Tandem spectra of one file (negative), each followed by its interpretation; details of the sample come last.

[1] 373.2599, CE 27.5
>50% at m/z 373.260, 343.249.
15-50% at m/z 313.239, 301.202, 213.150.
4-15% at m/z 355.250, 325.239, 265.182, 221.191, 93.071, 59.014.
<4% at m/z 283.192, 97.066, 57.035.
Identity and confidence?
The ion is C20H37O6-.

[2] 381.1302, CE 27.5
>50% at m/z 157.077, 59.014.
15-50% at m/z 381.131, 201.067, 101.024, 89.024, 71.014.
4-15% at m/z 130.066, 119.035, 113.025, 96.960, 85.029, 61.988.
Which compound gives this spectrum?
C17H21N2O8-; most likely C17H22N2O8 as [M-H]-. No structure assigned.
Possible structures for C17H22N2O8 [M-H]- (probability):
NC(C(=O)O)C(OC1OC(CO)C(O)C(O)C1O)c1c[nH]c2ccccc12 (in silico): 11%
none of these: 89%

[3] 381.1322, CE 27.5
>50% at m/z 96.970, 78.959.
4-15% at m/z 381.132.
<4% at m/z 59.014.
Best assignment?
Tentative composition C15H26O9P-.

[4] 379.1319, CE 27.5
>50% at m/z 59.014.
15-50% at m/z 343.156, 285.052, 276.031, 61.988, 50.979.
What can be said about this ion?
The ion is C20H24ClO5-.

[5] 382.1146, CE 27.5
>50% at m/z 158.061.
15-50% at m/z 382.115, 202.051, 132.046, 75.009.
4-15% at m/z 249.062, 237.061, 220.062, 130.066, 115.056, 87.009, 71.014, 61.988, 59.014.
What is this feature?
The ion is C17H20NO9-.

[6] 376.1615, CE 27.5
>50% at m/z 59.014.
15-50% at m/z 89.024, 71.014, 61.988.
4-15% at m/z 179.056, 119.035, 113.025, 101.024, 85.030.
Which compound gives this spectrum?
The ion is C16H26NO9-.

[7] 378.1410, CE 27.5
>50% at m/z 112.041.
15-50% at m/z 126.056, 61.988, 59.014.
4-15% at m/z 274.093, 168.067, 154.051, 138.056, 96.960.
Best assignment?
Level 4: C15H24NO10-.

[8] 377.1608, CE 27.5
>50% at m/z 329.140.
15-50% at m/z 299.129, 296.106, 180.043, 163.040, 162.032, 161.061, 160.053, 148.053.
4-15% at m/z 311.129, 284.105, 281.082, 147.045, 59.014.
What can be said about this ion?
C20H25O7-; most likely C20H26O7 as [M-H]-. No structure assigned.
Possible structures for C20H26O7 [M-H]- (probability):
7-hydroxysecoisolariciresinol, COc1cc(CC(CO)C(CO)C(O)c2ccc(O)c(OC)c2)ccc1O: 42%
Carinol, COc1cc(CC(CO)C(O)(CO)Cc2ccc(O)c(OC)c2)ccc1O: 5%
4,7,9,9'-Tetrahydroxy-3,3'-dimethoxy-8-O-4'-neolignan, COc1cc(C(O)C(CO)Oc2ccc(CCCO)cc2OC)ccc1O: 4%
OCCc1c(O)ccc(Oc2ccc(O)c(CCO)c2CCO)c1CCO: 3%
none of these: 46%

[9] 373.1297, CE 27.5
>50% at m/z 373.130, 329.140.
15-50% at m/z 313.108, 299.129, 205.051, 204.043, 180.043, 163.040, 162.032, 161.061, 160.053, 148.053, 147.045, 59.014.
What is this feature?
The ion is C20H21O7-.

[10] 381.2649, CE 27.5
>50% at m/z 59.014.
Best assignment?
C22H37O5-; most likely C22H38O5 as [M-H]-. No structure assigned.

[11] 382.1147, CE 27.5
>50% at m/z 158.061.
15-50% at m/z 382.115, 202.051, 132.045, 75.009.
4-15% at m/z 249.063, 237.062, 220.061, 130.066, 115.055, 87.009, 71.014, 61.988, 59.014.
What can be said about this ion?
The ion is C17H20NO9-.

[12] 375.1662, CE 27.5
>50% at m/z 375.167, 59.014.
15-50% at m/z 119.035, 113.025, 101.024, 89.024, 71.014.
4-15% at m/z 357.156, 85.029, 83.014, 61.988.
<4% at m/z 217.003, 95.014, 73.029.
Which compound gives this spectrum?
The ion is C17H27O9-.

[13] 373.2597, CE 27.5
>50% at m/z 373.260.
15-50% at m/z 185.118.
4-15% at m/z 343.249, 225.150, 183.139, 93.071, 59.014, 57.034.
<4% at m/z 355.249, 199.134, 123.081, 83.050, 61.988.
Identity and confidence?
C20H37O6-; most likely C20H38O6 as [M-H]-. No structure assigned.

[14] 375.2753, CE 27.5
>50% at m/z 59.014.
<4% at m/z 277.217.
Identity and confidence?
The ion is C20H39O6-.

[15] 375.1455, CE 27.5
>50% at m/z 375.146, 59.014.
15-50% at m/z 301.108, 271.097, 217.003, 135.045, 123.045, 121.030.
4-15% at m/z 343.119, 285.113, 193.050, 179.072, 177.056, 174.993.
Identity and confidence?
The ion is C20H23O7-.

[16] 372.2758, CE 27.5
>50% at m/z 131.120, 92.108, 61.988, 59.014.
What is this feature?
The ion is C20H38NO5-.

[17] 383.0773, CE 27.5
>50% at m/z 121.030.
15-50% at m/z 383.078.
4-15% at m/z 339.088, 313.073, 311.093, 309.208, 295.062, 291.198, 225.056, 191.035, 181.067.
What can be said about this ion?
C20H15O8-; most likely C20H16O8 as [M-H]-. No structure assigned.
Possible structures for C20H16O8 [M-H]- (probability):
O=C1OCCOC(=O)c2ccc(cc2)C(=O)OCCOC(=O)c2ccc1cc2: 34%
O=C1OCCOC(=O)c2ccccc2C(=O)OCCOC(=O)c2ccccc21: 15%
O=C1OCCOC(=O)c2cccc(c2)C(=O)OCCOC(=O)c2cccc1c2: 9%
none of these: 42%

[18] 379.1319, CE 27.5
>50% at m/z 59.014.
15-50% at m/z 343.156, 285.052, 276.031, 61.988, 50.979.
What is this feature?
The ion is C20H24ClO5-.

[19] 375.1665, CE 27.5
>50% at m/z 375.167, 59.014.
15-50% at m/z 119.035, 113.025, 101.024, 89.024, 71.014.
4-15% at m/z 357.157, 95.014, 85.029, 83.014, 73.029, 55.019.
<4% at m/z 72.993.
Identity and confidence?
C17H27O9-; most likely C17H28O9 as [M-H]-. No structure assigned.

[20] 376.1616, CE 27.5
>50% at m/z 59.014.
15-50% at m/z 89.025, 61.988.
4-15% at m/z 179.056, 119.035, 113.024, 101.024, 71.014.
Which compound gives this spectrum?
The ion is C16H26NO9-.

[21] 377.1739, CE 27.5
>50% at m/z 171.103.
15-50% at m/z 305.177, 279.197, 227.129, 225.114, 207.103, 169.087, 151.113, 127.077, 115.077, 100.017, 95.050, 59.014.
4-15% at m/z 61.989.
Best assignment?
The ion is C18H30ClO6-.

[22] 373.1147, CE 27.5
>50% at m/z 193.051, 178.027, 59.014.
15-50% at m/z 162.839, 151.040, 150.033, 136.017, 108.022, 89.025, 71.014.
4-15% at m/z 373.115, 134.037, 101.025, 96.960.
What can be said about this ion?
C16H21O10-; most likely C16H22O10 as [M-H]-. No structure assigned. Class: Organooxygen compounds.
Possible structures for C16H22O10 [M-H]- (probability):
COc1cc(C(=O)C(O)COC2OC(CO)C(O)C(O)C2O)ccc1O (in silico): 15%
COc1cc(C(=O)C(CO)OC2OC(CO)C(O)C(O)C2O)ccc1O (in silico): 6%
none of these: 79%

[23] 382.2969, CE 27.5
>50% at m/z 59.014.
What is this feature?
The ion is C22H40NO4-.

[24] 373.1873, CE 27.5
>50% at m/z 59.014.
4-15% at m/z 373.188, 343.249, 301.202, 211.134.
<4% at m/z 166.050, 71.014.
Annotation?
C18H29O8-; most likely C18H30O8 as [M-H]-. No structure assigned.
Possible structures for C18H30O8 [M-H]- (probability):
CCC=CCC1C(CC(=O)O)CCC1OC1OC(CO)C(O)C(O)C1O: 12%
none of these: 88%

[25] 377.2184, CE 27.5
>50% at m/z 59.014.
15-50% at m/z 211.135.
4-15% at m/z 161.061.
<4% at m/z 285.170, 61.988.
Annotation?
Tentative composition C18H33O8-.

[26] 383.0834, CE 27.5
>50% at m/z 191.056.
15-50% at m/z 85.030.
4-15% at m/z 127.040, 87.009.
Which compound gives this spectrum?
Tentative composition C13H19O13-.

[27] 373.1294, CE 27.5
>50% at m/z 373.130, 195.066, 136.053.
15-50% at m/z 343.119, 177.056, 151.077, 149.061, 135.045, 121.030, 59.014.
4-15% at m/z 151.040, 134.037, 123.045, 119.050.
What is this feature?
C20H21O7-; most likely C20H22O7 as [M-H]-. No structure assigned.
Possible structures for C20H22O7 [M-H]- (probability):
COc1cc(CCC(=O)Oc2ccc(CCC(=O)O)cc2OC)ccc1O (in silico): 14%
COc1cc(CCC(=O)O)ccc1Oc1ccc(CCC(=O)O)cc1OC (in silico): 5%
none of these: 81%

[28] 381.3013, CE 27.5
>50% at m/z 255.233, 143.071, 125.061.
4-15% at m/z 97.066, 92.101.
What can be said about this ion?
The ion is C23H41O4-. Class: Fatty Acyls.

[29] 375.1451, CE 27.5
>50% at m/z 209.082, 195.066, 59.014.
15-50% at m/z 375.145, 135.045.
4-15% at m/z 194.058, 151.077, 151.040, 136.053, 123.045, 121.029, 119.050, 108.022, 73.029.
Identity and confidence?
C20H23O7-; most likely C20H24O7 as [M-H]-. No structure assigned.

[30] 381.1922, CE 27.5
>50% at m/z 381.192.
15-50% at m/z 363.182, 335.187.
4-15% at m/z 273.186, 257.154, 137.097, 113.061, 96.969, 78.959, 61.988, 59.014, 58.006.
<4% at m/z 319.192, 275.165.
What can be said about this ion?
The ion is C20H29O7-.

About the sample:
Source given for the study: Cycas revoluta
MS platform: Q Exactive
Dataset: Reference metabolome of Cycas revoluta, several tissues, redundant spectra removed
